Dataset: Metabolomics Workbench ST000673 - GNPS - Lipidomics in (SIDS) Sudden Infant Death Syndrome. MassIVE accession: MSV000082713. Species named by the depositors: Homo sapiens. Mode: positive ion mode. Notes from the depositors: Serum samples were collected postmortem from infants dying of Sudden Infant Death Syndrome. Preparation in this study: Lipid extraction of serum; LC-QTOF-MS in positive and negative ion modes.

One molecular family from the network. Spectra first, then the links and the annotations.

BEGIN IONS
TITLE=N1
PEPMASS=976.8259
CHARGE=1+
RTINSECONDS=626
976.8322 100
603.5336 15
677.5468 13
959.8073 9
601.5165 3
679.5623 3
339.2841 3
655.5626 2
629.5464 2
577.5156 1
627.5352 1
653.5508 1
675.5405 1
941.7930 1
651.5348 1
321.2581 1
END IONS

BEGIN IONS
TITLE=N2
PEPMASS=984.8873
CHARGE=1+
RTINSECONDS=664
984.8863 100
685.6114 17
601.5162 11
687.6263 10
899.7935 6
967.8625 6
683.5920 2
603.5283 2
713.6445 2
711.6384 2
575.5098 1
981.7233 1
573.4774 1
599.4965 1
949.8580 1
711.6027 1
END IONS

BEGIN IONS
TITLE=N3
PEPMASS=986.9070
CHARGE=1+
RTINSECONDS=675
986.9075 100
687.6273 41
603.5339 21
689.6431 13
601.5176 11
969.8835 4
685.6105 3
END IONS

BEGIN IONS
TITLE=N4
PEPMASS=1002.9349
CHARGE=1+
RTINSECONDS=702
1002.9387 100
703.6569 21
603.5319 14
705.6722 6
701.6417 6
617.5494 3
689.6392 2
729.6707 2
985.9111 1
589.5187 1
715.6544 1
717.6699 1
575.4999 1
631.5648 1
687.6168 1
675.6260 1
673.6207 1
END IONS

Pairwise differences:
N3 to N4: +16.0279, +CH4
N2 to N3: +2.0198, +H2
N1 to N3: +10.0811, +H10

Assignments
N4: Lipid: TG 61:2 (C64H120O6, [M+NH4]+).
N3: triacylglycerol; TG 60:3; C63H116O6; [M+NH4]+.
N2: Precursor ion composition C63H118NO6+; no structure assigned.
N1: Likely formula C63H106O6 ([M+NH4]+, ion C63H110NO6+). Likely class: Glycerolipids.
